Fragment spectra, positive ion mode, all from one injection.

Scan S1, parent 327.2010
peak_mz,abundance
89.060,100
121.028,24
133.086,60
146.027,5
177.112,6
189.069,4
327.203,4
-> [M+H]+ of C14H30O8: heptaethylene glycol, OCCOCCOCCOCCOCCOCCOCCO. RT = 1.8 min.
Annotated peaks: 89.060 = C4H9O2+ | 121.028 = C7H5O2+ | 133.086 = C6H13O3+ (C8H18O5 lost) | 177.112 = C8H17O4+ (C6H14O4 lost) | 327.203 = precursor
Chance of each structure for C14H30O8 [M+H]+: heptaethylene glycol, OCCOCCOCCOCCOCCOCCOCCO 94% | other 6%

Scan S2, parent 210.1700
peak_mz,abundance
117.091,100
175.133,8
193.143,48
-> Ion C9H24NO4+, likely [M+NH4]+ of C9H20O4; structure open. Class: Organooxygen compounds. RT = 1.8 min.
Annotated peaks: 117.091 = C6H13O2+ (C3H11NO2 lost) | 175.133 = C9H19O3+ (H2O + NH3 lost) | 193.143 = C9H21O4+ (NH3 lost)
Chance of each structure for C9H20O4 [M+NH4]+: 1-[2-(2-hydroxypropoxy)propoxy]propan-2-ol, CC(O)COCC(C)OCC(C)O 12% | 3-[3-(3-hydroxypropoxy)propoxy]propan-1-ol, OCCCOCCCOCCCO 8% | other 80%

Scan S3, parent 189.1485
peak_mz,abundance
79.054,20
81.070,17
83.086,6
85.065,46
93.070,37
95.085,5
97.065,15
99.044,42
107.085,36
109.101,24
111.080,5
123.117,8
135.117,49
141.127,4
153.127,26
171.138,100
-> Ion formula C10H21O3+; adduct and structure open. RT = 1.9 min.
Annotated peaks: 79.054 = C6H7+ (C4H14O3 lost) | 81.070 = C6H9+ (C4H12O3 lost) | 83.086 = C6H11+ (C4H10O3 lost) | 85.065 = C5H9O+ (C5H12O2 lost) | 93.070 = C7H9+ (C3H12O3 lost) | 95.085 = C7H11+ (C3H10O3 lost) | 97.065 = C6H9O+ (C4H12O2 lost) | 99.044 = C5H7O2+ (C5H14O lost) | 107.085 = C8H11+ (C2H10O3 lost) | 109.101 = C8H13+ (C2H8O3 lost) | 111.080 = C7H11O+ (C3H10O2 lost) | 123.117 = C9H15+ (CH6O3 lost) | 135.117 = C10H15+ (3 H2O lost) | 141.127 = C9H17O+ (CH4O2 lost) | 153.127 = C10H17O+ (2 H2O lost) | 171.138 = C10H19O2+ (H2O lost)

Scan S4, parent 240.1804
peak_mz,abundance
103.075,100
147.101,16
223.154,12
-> [M+NH4]+ of C10H22O5: Tetraglyme, COCCOCCOCCOCCOC. Class: Organooxygen compounds. RT = 2.0 min.
Annotated peaks: 103.075 = C5H11O2+ (C5H15NO3 lost) | 147.101 = C7H15O3+ (C3H11NO2 lost) | 223.154 = C10H23O5+ (NH3 lost)
Chance of each structure for C10H22O5 [M+NH4]+: Tetraglyme, COCCOCCOCCOCCOC 97% | other 3%

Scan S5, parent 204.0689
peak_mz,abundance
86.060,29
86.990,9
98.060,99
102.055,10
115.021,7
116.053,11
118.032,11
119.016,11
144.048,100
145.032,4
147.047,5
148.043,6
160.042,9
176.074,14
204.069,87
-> Ion formula C8H14NO3S+; adduct and structure open. RT = 2.0 min.
Annotated peaks: 86.060 = C4H8NO+ (C4H6O2S lost) | 86.990 = C3H3OS+ (C5H11NO2 lost) | 98.060 = C5H8NO+ (C3H6O2S lost) | 102.055 = C4H8NO2+ (C4H6OS lost) | 115.021 = C5H7OS+ (C3H7NO2 lost) | 116.053 = C5H10NS+ (C3H4O3 lost) | 118.032 = C4H8NOS+ (C4H6O2 lost) | 119.016 = C4H7O2S+ (C4H7NO lost) | 144.048 = C6H10NOS+ (C2H4O2 lost) | 145.032 = C6H9O2S+ (C2H5NO lost) | 147.047 = C6H11O2S+ (C2H3NO lost) | 148.043 = C5H10NO2S+ (C3H4O lost) | 160.042 = C6H10NO2S+ (C2H4O lost) | 176.074 = C7H14NO2S+ (CO lost) | 204.069 = precursor

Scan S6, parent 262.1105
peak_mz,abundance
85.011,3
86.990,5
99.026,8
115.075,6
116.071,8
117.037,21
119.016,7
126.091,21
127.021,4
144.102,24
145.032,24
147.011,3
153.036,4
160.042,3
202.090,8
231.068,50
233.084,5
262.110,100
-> Ion C11H20NO4S+, likely [M+H]+ of C11H19NO4S; structure open. Class: Carboxylic acids and derivatives. RT = 2.1 min.
Annotated peaks: 85.011 = C4H5S+ (C7H15NO4 lost) | 86.990 = C3H3OS+ (C8H17NO3 lost) | 99.026 = C5H7S+ (C6H13NO4 lost) | 115.075 = C6H11O2+ (C5H9NO2S lost) | 116.071 = C5H10NO2+ (C6H10O2S lost) | 117.037 = C5H9OS+ (C6H11NO3 lost) | 119.016 = C4H7O2S+ (C7H13NO2 lost) | 126.091 = C7H12NO+ (C4H8O3S lost) | 127.021 = C6H7OS+ (C5H13NO3 lost) | 144.102 = C7H14NO2+ (C4H6O2S lost) | 145.032 = C6H9O2S+ (C5H11NO2 lost) | 147.011 = C5H7O3S+ (C6H13NO lost) | 153.036 = C8H9OS+ (C3H11NO3 lost) | 160.042 = C6H10NO2S+ (C5H10O2 lost) | 202.090 = C9H16NO2S+ (C2H4O2 lost) | 231.068 = C10H15O4S+ (CH5N lost) | 233.084 = C10H17O4S+ (CH3N lost) | 262.110 = precursor

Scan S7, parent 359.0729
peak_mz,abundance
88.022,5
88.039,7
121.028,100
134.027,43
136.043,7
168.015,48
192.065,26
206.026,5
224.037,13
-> Ion C14H19N2O5S2+, likely [M+H]+ of C14H18N2O5S2; structure open. RT = 2.1 min.
Annotated peaks: 88.022 = C3H6NS+ | 88.039 = C3H6NO2+ | 121.028 = C7H5O2+ | 134.027 = C4H8NO2S+ | 136.043 = C4H10NO2S+ | 168.015 = C4H10NO2S2+ (C10H9NO3 lost) | 192.065 = C10H10NO3+ (C4H9NO2S2 lost) | 206.026 = C10H8NO2S+ (C4H11NO3S lost) | 224.037 = C10H10NO3S+ (C4H9NO2S lost)

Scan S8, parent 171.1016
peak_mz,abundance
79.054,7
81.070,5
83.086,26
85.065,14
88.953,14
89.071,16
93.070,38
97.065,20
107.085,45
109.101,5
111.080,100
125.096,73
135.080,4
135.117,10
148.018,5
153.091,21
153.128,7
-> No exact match. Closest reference: 3-phenyllactic acid, O=C(O)C(O)Cc1ccccc1 ([M+H]+ 167.0703), shifted by +4.0313 (+H4). So [M+H]+ of C9H14O3. The link is tentative. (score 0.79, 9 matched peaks). RT = 2.1 min.
Annotated peaks: 79.054 = C6H7+ (C3H8O3 lost) | 81.070 = C6H9+ (C3H6O3 lost) | 83.086 = C6H11+ (C3H4O3 lost) | 93.070 = C7H9+ (C2H6O3 lost) | 107.085 = C8H11+ (CH2O2 + H2O lost) | 109.101 = C8H13+ (CH2O3 lost) | 111.080 = C7H11O+ (C2H4O2 lost) | 125.096 = C8H13O+ (CH2O2 lost) | 135.080 = C9H11O+ (2 H2O lost) | 153.091 = C9H13O2+ (H2O lost)

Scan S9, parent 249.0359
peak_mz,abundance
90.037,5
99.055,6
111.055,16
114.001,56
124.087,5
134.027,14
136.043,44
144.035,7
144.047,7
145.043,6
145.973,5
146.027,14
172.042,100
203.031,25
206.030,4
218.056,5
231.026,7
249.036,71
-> Ion C8H13N2O3S2+, likely [M+H]+ of C8H12N2O3S2; structure open. RT = 2.1 min.
Annotated peaks: 90.037 = C3H8NS+ (C5H5NO3S lost) | 99.055 = C4H7N2O+ (C4H6O2S2 lost) | 111.055 = C5H7N2O+ (C3H6O2S2 lost) | 114.001 = C4H4NOS+ (C4H9NO2S lost) | 134.027 = C4H8NO2S+ (C4H5NOS lost) | 136.043 = C4H10NO2S+ (C4H3NOS lost) | 144.047 = C6H10NOS+ (C2H3NO2S lost) | 145.043 = C5H9N2OS+ (C3H4O2S lost) | 145.973 = C4H4NOS2+ (C4H9NO2 lost) | 146.027 = C5H8NO2S+ (C3H5NOS lost) | 172.042 = C7H10NO2S+ (CH3NOS lost) | 203.031 = C7H11N2OS2+ (CH2O2 lost) | 206.030 = C7H12NO2S2+ (HNCO lost) | 231.026 = C8H11N2O2S2+ (H2O lost) | 249.036 = precursor

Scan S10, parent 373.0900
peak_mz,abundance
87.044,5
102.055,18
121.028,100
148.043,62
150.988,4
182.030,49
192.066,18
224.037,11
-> No annotation. RT = 2.2 min

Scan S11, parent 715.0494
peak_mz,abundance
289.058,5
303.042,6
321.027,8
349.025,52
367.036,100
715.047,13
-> No annotation. RT = 2.2 min

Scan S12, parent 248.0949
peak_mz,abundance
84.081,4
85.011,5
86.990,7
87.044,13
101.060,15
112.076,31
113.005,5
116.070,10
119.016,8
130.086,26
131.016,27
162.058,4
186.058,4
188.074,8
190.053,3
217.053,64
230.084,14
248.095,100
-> Ion C10H18NO4S+, likely [M+H]+ of C10H17NO4S; structure open. RT = 2.2 min.
Annotated peaks: 84.081 = C5H10N+ (C5H8O4S lost) | 85.011 = C4H5S+ (C6H13NO4 lost) | 86.990 = C3H3OS+ (C7H15NO3 lost) | 87.044 = C4H7O2+ (C6H11NO2S lost) | 101.060 = C5H9O2+ (C5H9NO2S lost) | 112.076 = C6H10NO+ (C4H8O3S lost) | 113.005 = C5H5OS+ (C5H13NO3 lost) | 116.070 = C5H10NO2+ (C5H8O2S lost) | 119.016 = C4H7O2S+ (C6H11NO2 lost) | 130.086 = C6H12NO2+ (C4H6O2S lost) | 131.016 = C5H7O2S+ (C5H11NO2 lost) | 162.058 = C6H12NO2S+ (C4H6O2 lost) | 186.058 = C8H12NO2S+ (C2H6O2 lost) | 188.074 = C8H14NO2S+ (C2H4O2 lost) | 190.053 = C7H12NO3S+ (C3H6O lost) | 217.053 = C9H13O4S+ (CH5N lost) | 230.084 = C10H16NO3S+ (H2O lost) | 248.095 = precursor

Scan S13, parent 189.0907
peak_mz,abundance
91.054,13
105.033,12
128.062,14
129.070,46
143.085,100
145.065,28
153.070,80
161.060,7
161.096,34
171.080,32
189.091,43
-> Ion formula C12H13O2+; adduct and structure open. RT = 2.2 min.
Annotated peaks: 91.054 = C7H7+ (C5H6O2 lost) | 105.033 = C7H5O+ (C5H8O lost) | 128.062 = C10H8+• | 129.070 = C10H9+ (C2H4O2 lost) | 143.085 = C11H11+ (CH2O2 lost) | 145.065 = C10H9O+ (C2H4O lost) | 153.070 = C12H9+ (2 H2O lost) | 161.060 = C10H9O2+ (C2H4 lost) | 161.096 = C11H13O+ (CO lost) | 171.080 = C12H11O+ (H2O lost) | 189.091 = precursor

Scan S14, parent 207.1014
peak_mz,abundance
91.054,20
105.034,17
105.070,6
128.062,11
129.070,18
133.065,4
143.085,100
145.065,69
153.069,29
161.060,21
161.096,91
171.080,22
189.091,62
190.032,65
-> Ion formula C12H15O3+; adduct and structure open. RT = 2.2 min.
Annotated peaks: 91.054 = C7H7+ (C5H8O3 lost) | 105.034 = C7H5O+ (C5H10O2 lost) | 105.070 = C8H9+ (C4H6O3 lost) | 128.062 = C10H8+• | 129.070 = C10H9+ (C2H6O3 lost) | 133.065 = C9H9O+ (C3H6O2 lost) | 143.085 = C11H11+ (CH2O2 + H2O lost) | 145.065 = C10H9O+ (C2H6O2 lost) | 153.069 = C12H9+ (3 H2O lost) | 161.060 = C10H9O2+ (C2H6O lost) | 161.096 = C11H13O+ (CH2O2 lost) | 171.080 = C12H11O+ (2 H2O lost) | 189.091 = C12H13O2+ (H2O lost)

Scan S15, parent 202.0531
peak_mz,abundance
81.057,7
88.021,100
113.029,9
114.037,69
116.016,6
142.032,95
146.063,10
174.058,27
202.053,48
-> Ion C8H12NO3S+, likely [M+H]+ of C8H11NO3S; structure open. RT = 2.3 min.
Annotated peaks: 88.021 = C3H6NS+ (C5H6O3 lost) | 114.037 = C5H8NS+ (C3H4O3 lost) | 116.016 = C4H6NOS+ (C4H6O2 lost) | 142.032 = C6H8NOS+ (C2H4O2 lost) | 146.063 = C6H12NOS+ (C2O2 lost) | 174.058 = C7H12NO2S+ (CO lost) | 202.053 = precursor

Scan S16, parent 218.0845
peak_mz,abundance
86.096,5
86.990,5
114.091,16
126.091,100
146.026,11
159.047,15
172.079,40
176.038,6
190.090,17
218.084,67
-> Ion formula C9H16NO3S+; adduct and structure open. RT = 2.3 min.
Annotated peaks: 86.096 = C5H12N+ (C4H4O3S lost) | 86.990 = C3H3OS+ (C6H13NO2 lost) | 114.091 = C6H12NO+ (C3H4O2S lost) | 126.091 = C7H12NO+ (C2H4O2S lost) | 146.026 = C5H8NO2S+ (C4H8O lost) | 159.047 = C7H11O2S+ (C2H5NO lost) | 172.079 = C8H14NOS+ (CH2O2 lost) | 176.038 = C6H10NO3S+ (C3H6 lost) | 190.090 = C8H16NO2S+ (CO lost) | 218.084 = precursor
Chance of each structure for C9H17NO4S [M+H-H2O]+: CC(C)CC(NC(CS)C(=O)O)C(=O)O 30% | other 70%

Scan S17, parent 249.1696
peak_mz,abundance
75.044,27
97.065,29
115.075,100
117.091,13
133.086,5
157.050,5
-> Ion C12H25O5+, likely [M+H]+ of C12H24O5; structure open. RT = 2.3 min.
Annotated peaks: 75.044 = C3H7O2+ (C9H18O3 lost) | 97.065 = C6H9O+ (C6H16O4 lost) | 115.075 = C6H11O2+ (C6H14O3 lost) | 117.091 = C6H13O2+ (C6H12O3 lost) | 133.086 = C6H13O3+ (C6H12O2 lost)

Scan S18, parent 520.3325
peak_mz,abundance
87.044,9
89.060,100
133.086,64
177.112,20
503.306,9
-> [M+NH4]+ of undecaethylene glycol (C22H46O12); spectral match. OCCOCCOCCOCCOCCOCCOCCOCCOCCOCCOCCO. RT = 2.3 min.
Annotated peaks: 87.044 = C4H7O2+ | 89.060 = C4H9O2+ | 133.086 = C6H13O3+ | 177.112 = C8H17O4+ | 503.306 = C22H47O12+ (NH3 lost)

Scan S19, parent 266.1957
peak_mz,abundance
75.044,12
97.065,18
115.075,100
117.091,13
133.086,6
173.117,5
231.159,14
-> Ion C12H28NO5+, likely [M+NH4]+ of C12H24O5; structure open. RT = 2.3 min.
Annotated peaks: 75.044 = C3H7O2+ (C9H21NO3 lost) | 97.065 = C6H9O+ (C6H19NO4 lost) | 115.075 = C6H11O2+ (C6H17NO3 lost) | 117.091 = C6H13O2+ (C6H15NO3 lost) | 133.086 = C6H13O3+ (C6H15NO2 lost) | 173.117 = C9H17O3+ (C3H11NO2 lost) | 231.159 = C12H23O4+ (H2O + NH3 lost)

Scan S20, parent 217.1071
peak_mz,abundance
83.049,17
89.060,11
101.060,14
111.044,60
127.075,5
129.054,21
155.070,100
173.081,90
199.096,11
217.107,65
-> Ion formula C10H17O5+; adduct and structure open. RT = 2.3 min.
Annotated peaks: 83.049 = C5H7O+ (C5H10O4 lost) | 89.060 = C4H9O2+ (C6H8O3 lost) | 101.060 = C5H9O2+ (C5H8O3 lost) | 111.044 = C6H7O2+ (C4H10O3 lost) | 127.075 = C7H11O2+ (C3H6O3 lost) | 129.054 = C6H9O3+ (C4H8O2 lost) | 155.070 = C8H11O3+ (C2H6O2 lost) | 173.081 = C8H13O4+ (C2H4O lost) | 199.096 = C10H15O4+ (H2O lost) | 217.107 = precursor

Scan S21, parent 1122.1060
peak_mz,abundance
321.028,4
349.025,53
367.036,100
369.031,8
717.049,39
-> Not annotated. RT = 2.3 min

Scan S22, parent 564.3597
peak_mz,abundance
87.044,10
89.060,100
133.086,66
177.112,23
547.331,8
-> [M+NH4]+ of dodecaethylene glycol (C24H50O13); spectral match. OCCOCCOCCOCCOCCOCCOCCOCCOCCOCCOCCOCCO. RT = 2.4 min.
Annotated peaks: 87.044 = C4H7O2+ | 89.060 = C4H9O2+ | 133.086 = C6H13O3+ | 177.112 = C8H17O4+ | 547.331 = C24H51O13+ (NH3 lost)

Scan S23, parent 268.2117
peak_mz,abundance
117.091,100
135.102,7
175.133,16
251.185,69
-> Ion C12H30NO5+, likely [M+NH4]+ of C12H26O5; structure open. Class: Organooxygen compounds. RT = 2.4 min.
Annotated peaks: 117.091 = C6H13O2+ (C6H17NO3 lost) | 135.102 = C6H15O3+ (C6H15NO2 lost) | 175.133 = C9H19O3+ (C3H11NO2 lost) | 251.185 = C12H27O5+ (NH3 lost)
Chance of each structure for C12H26O5 [M+NH4]+: 3-[3-[3-(3-hydroxypropoxy)propoxy]propoxy]propan-1-ol, OCCCOCCCOCCCOCCCO 22% | CC(O)COCC(C)OC(C)COCC(C)O 10% | CC(O)COC(C)COCC(C)OCC(C)O 3% | other 65%

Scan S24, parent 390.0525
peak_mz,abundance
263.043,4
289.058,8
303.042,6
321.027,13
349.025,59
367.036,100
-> Unassigned. RT = 2.4 min

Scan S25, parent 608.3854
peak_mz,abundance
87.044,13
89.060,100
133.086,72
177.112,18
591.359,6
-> Level 3: C26H54O14 | [M+NH4]+ | HO-PEG13-OH or isomer | OCCOCCOCCOCCOCCOCCOCCOCCOCCOCCOCCOCCOCCO. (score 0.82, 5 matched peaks). RT = 2.5 min.
Annotated peaks: 87.044 = C4H7O2+ | 89.060 = C4H9O2+ | 133.086 = C6H13O3+ | 177.112 = C8H17O4+

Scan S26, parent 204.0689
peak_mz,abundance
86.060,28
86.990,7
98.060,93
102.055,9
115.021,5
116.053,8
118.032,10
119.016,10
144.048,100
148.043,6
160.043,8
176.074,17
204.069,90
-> Ion formula C8H14NO3S+; adduct and structure open. Class: Carboxylic acids and derivatives. RT = 2.5 min.
Annotated peaks: 86.060 = C4H8NO+ (C4H6O2S lost) | 86.990 = C3H3OS+ (C5H11NO2 lost) | 98.060 = C5H8NO+ (C3H6O2S lost) | 102.055 = C4H8NO2+ (C4H6OS lost) | 115.021 = C5H7OS+ (C3H7NO2 lost) | 116.053 = C5H10NS+ (C3H4O3 lost) | 118.032 = C4H8NOS+ (C4H6O2 lost) | 119.016 = C4H7O2S+ (C4H7NO lost) | 144.048 = C6H10NOS+ (C2H4O2 lost) | 148.043 = C5H10NO2S+ (C3H4O lost) | 160.043 = C6H10NO2S+ (C2H4O lost) | 176.074 = C7H14NO2S+ (CO lost) | 204.069 = precursor

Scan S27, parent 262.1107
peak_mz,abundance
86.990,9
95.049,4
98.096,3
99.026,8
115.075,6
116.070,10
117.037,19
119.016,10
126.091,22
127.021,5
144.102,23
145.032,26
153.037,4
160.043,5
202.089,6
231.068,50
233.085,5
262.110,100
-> Ion C11H20NO4S+, likely [M+H]+ of C11H19NO4S; structure open. RT = 2.5 min.
Annotated peaks: 86.990 = C3H3OS+ (C8H17NO3 lost) | 95.049 = C6H7O+ (C5H13NO3S lost) | 98.096 = C6H12N+ (C5H8O4S lost) | 99.026 = C5H7S+ (C6H13NO4 lost) | 115.075 = C6H11O2+ (C5H9NO2S lost) | 116.070 = C5H10NO2+ (C6H10O2S lost) | 117.037 = C5H9OS+ (C6H11NO3 lost) | 119.016 = C4H7O2S+ (C7H13NO2 lost) | 126.091 = C7H12NO+ (C4H8O3S lost) | 127.021 = C6H7OS+ (C5H13NO3 lost) | 144.102 = C7H14NO2+ (C4H6O2S lost) | 145.032 = C6H9O2S+ (C5H11NO2 lost) | 153.037 = C8H9OS+ (C3H11NO3 lost) | 160.043 = C6H10NO2S+ (C5H10O2 lost) | 202.089 = C9H16NO2S+ (C2H4O2 lost) | 231.068 = C10H15O4S+ (CH5N lost) | 233.085 = C10H17O4S+ (CH3N lost) | 262.110 = precursor

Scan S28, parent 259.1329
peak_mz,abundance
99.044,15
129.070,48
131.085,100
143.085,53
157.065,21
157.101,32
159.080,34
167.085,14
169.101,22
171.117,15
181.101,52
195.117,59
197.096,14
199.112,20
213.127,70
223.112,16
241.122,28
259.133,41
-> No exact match. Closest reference: 10,12-dihydroxy-9-methyl-4,13-dimethylene-6-oxatricyclo[7.4.0.0<3,7>]tridecan- 5-one, C=C1C(=O)OC2CC3(C)C(O)CC(O)C(=C)C3CC12 ([M+H-H2O]+ 247.1329), shifted by +12.0000 (+C). That gives C16H19O3+. The link is tentative. RT = 2.6 min.
Annotated peaks: 129.070 = C10H9+ (C6H10O3 lost) | 131.085 = C10H11+ (C6H8O3 lost) | 143.085 = C11H11+ (C5H8O3 lost) | 157.065 = C11H9O+ (C5H10O2 lost) | 157.101 = C12H13+ (C4H6O3 lost) | 159.080 = C11H11O+ (C5H8O2 lost) | 167.085 = C13H11+ (C3H8O3 lost) | 169.101 = C13H13+ (C3H6O3 lost) | 171.117 = C13H15+ (C3H4O3 lost) | 181.101 = C14H13+ (C2H6O3 lost) | 195.117 = C15H15+ (CH2O2 + H2O lost) | 197.096 = C14H13O+ (C2H6O2 lost) | 199.112 = C14H15O+ (C2H4O2 lost) | 213.127 = C15H17O+ (CH2O2 lost) | 223.112 = C16H15O+ (2 H2O lost) | 241.122 = C16H17O2+ (H2O lost) | 259.133 = precursor

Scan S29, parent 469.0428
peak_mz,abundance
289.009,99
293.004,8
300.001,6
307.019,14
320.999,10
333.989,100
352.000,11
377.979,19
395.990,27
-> Unassigned. RT = 2.6 min

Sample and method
Organism: Pseudomonas
Mass spectrometer: Q Exactive
Fraction: 16
Dataset: Fractions Pseudomonas
Tags: Bioactivity guided fractionation
